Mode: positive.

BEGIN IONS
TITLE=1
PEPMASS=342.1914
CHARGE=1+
325.165 508 C17H25O6+ (loss of NH3)
325.128 142
307.154 664 C17H23O5+ (loss of H2O + NH3)
289.144 999 C17H21O4+ (loss of 2 H2O + NH3)
279.160 279 C16H23O4+ (loss of CH5NO2)
271.133 135 C17H19O3+ (loss of H9NO3)
261.149 569 C16H21O3+ (loss of CH7NO3)
247.133 146 C15H19O3+ (loss of C2H9NO3)
243.138 277 C16H19O2+ (loss of CH9NO4)
233.154 137 C15H21O2+
END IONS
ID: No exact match. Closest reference: Isolactarorufin, CC1(C)CC2C(C1)C(C)(O)C13CC1(COC3=O)C2O ([M+NH4]+ 284.1856), shifted by +58.0055 (+C2H2O2). Likely C17H24O6, observed as [M+NH4]+. The link is tentative. Elutes at 6.3 min.

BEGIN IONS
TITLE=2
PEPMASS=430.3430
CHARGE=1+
225.197 519 C13H25N2O+
206.154 999 C13H20NO+
133.065 184 C9H9O+
100.112 76 C6H14N+
100.076 48 C5H10NO+
END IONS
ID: Best ion formula, uncertain: C26H44N3O2+. Elutes at 8.6 min.

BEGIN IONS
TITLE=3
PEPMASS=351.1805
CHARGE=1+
291.160 707 C17H23O4+ (loss of C2H4O2)
273.149 891 C17H21O3+ (loss of C2H6O3)
255.138 999 C17H19O2+ (loss of C2H8O4)
227.143 520 C16H19O+
215.144 320
213.091 331
211.149 267 C16H19+
209.133 422 C16H17+
145.101 289 C11H13+
105.070 348 C8H9+
END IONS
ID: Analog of Chamissonolide (C=C1C(=O)OC2CC(C)C3C(OC(C)=O)CC(O)C3(C)C(O)C12); mass difference +26.0157, +C2H2. Likely C19H26O6, observed as [M+H]+. The link is tentative. Elutes at 7.9 min.

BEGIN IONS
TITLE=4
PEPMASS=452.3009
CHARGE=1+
283.206 700
227.143 324
199.148 493 C15H19+
157.101 474 C12H13+
145.101 359 C11H13+
143.086 394 C11H11+
131.086 324 C10H11+
119.086 321 C9H11+
109.101 999 C8H13+
81.070 332 C6H9+
END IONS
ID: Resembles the [M+NH4]+ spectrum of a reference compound (CC1CCC2(C)C(CC(O)C(O)C23CO3)C1(C)CCC1=CC(=O)OC1O, m/z 384.2381); the precursor differs by +C5H8. Formula C25H38O6, [M+NH4]+. The scaffold is a hypothesis. Elutes at 10.2 min.

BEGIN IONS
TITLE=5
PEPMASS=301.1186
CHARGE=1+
301.118 141 C16H17N2O4+ (precursor)
283.108 297 C16H15N2O3+ (loss of H2O)
255.113 999 C15H15N2O2+ (loss of CH2O2)
241.098 240 C14H13N2O2+ (loss of C2H4O2)
240.089 85
227.118 152 C14H15N2O+ (loss of C2H2O3)
213.102 24
212.094 25
210.091 35
95.086 29
END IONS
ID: Composition C16H17N2O4+; not identified further. Elutes at 6.1 min.

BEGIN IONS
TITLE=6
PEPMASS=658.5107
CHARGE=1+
459.280 100
301.274 66 C18H37O3+
257.248 84 C16H33O2+
177.112 153 C8H17O4+
133.086 534 C6H13O3+
117.091 63 C6H13O2+
97.101 44 C7H13+
89.060 999 C4H9O2+
87.044 89 C4H7O2+
85.101 169 C6H13+
END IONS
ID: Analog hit: Polidocanol | CCCCCCCCCCCCOCCOCCOCCOCCOCCOCCOCCOCCOCCO | [M+NH4]+ | delta +58.0419 | +C3H6O. Ion C33H72NO11+, neutral C33H68O11. The link is tentative. Elutes at 11.1 min.

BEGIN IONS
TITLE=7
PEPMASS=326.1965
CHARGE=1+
309.170 63 C17H25O5+ (loss of NH3)
291.159 274 C17H23O4+ (loss of H2O + NH3)
273.149 999 C17H21O3+ (loss of 2 H2O + NH3)
255.138 192 C17H19O2+ (loss of H9NO3)
245.154 489 C16H21O2+ (loss of CH7NO3)
227.143 79 C16H19O+ (loss of CH9NO4)
209.133 42
199.148 41
145.101 53 C11H13+
105.070 39 C8H9+
END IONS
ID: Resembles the [M+NH4]+ spectrum of Isolactarorufin (CC1(C)CC2C(C1)C(C)(O)C13CC1(COC3=O)C2O, m/z 284.1856); the precursor differs by +C2H2O. Ion C17H28NO5+, neutral C17H24O5. The link is tentative. Elutes at 6.6 min.

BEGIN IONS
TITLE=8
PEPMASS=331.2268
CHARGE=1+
331.229 231 C21H31O3+ (precursor)
299.201 244 C20H27O2+ (loss of CH4O)
281.190 97 C20H25O+ (loss of CH6O2)
271.206 97 C19H27O+ (loss of C2H4O2)
253.195 119 C19H25+ (loss of C2H6O3)
201.127 183 C14H17O+
197.133 132 C15H17+
145.101 104 C11H13+
105.070 119 C8H9+
83.049 999 C5H7O+
END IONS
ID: Composition C21H31O3+; not identified further. Elutes at 10.7 min.

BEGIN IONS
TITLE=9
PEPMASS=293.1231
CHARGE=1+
275.139 224
275.103 115
129.055 282 C6H9O3+
111.044 195 C6H7O2+
101.060 233 C5H9O2+
99.044 71 C5H7O2+
87.044 93 C4H7O2+
85.029 426 C4H5O2+
83.049 191 C5H7O+
75.044 999 C3H7O2+
END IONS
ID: Composition C12H21O8+; not identified further. Elutes at 0.9 min.
Ranked candidates for C12H22O9 [M+H-H2O]+: 6% alpha-Rha-(1->2)-Rha, CC1OC(OC2C(O)OC(C)C(O)C2O)C(O)C(O)C1O; 5% alpha-Rhap-(1->3)-Rhap, CC1OC(OC2C(O)C(C)OC(O)C2O)C(O)C(O)C1O; 89% not listed

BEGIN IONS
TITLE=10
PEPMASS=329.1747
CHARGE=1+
329.175 999 C20H25O4+ (precursor)
311.165 327 C20H23O3+ (loss of H2O)
283.170 828 C19H23O2+ (loss of CH2O2)
240.233 523
237.164 297 C18H21+ (loss of C2H4O4)
217.123 252 C14H17O2+
199.112 316 C14H15O+
157.102 255 C12H13+
109.065 323 C7H9O+
81.070 467 C6H9+
END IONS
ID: Composition C20H25O4+; not identified further. Elutes at 8.6 min.

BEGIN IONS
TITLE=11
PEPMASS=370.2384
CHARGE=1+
370.238 999 C23H32NO3+ (precursor)
352.229 257
243.139 285 C16H19O2+
225.128 889 C16H17O+
207.117 279 C16H15+
151.076 464 C9H11O2+
147.044 280 C9H7O2+
105.070 294 C8H9+
100.112 547 C6H14N+
93.070 431 C7H9+
END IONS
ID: Composition C23H32NO3+; not identified further. Elutes at 10.1 min.

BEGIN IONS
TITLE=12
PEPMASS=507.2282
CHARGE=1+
256.134 236 C16H18NO2+
238.123 999 C16H16NO+
224.107 176 C15H14NO+
134.097 67 C9H12N+
122.060 83 C7H8NO+
117.070 235 C9H9+
109.101 34
105.034 452 C7H5O+
95.049 25
91.054 35
END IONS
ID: Composition C32H31N2O4+; not identified further. Elutes at 10.2 min.

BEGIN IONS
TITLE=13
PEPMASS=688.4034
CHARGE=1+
671.378 300 C34H51N6O8+ (loss of NH3)
315.168 377 C15H25NO6+•
261.161 346 C15H21N2O2+
247.145 349 C14H19N2O2+
233.165 525 C14H21N2O+
225.196 447 C13H25N2O+
216.098 999 C8H14N3O4+
186.124 297 C8H16N3O2+
120.081 914 C8H10N+
86.097 996 C5H12N+
END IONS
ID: Ion C34H54N7O8+, likely [M+H]+ of C34H53N7O8; structure open. Likely class: Carboxylic acids and derivatives. Elutes at 8.6 min.

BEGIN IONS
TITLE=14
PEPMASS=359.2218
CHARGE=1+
197.133 601 C15H17+
159.117 590 C12H15+
157.101 534 C12H13+
145.101 611 C11H13+
131.086 573 C10H11+
123.081 577 C8H11O+
109.101 999 C8H13+
109.065 610 C7H9O+
105.070 580 C8H9+
81.070 618 C6H9+
END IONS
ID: Level 3: related to the [M+H-H2O]+ ion of Iloprost, CC#CCC(C)C(O)C=CC1C(O)CC2CC(=CCCCC(=O)O)CC21, with +O (+15.9949 Da). That gives C22H31O4+. The link is tentative. Elutes at 8.0 min.

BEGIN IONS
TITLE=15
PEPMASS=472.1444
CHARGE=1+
455.125 309
437.106 700
419.093 562
401.087 223 C20H17O9+ (loss of H9NO3)
391.102 464 C19H19O9+ (loss of CH7NO3)
373.131 179
373.091 295
345.098 183 C18H17O7+
327.087 235 C18H15O6+
100.076 999
END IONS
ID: Composition C20H26NO12+; not identified further. Elutes at 1.4 min.

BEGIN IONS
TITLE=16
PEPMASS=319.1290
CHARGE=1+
319.128 530 C16H19N2O5+ (precursor)
301.118 999 C16H17N2O4+ (loss of H2O)
287.139 187
283.108 183 C16H15N2O3+ (loss of 2 H2O)
273.124 316 C15H17N2O3+ (loss of CH2O2)
259.109 121
258.113 413 C15H16NO3+ (loss of CH3NO2)
255.113 153 C15H15N2O2+ (loss of CH2O2 + H2O)
241.098 220 C14H13N2O2+ (loss of C2H6O3)
216.102 617 C13H14NO2+
END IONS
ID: Composition C16H19N2O5+; not identified further. Elutes at 5.2 min.

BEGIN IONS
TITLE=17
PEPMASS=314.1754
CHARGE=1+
314.176 701 C19H24NO3+ (precursor)
296.165 119 C19H22NO2+ (loss of H2O)
287.128 73
269.118 128 C17H17O3+ (loss of C2H7N)
261.185 72
241.123 189 C16H17O2+ (loss of C3H7NO)
223.112 944 C16H15O+ (loss of C3H9NO2)
208.088 102 C15H12O+•
149.060 184 C9H9O2+
147.044 999 C9H7O2+
END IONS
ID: Composition C19H24NO3+; not identified further. Elutes at 9.0 min.

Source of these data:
Source given for the study: environmental samples
Mass spectrometer: Q Exactive
Study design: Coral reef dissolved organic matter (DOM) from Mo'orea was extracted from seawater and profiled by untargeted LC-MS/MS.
Setting: coral reef, Mo'orea
Material: seawater DOM (PPL extract)
Method: Q Exactive LC-MS/MS, PPL extract
Data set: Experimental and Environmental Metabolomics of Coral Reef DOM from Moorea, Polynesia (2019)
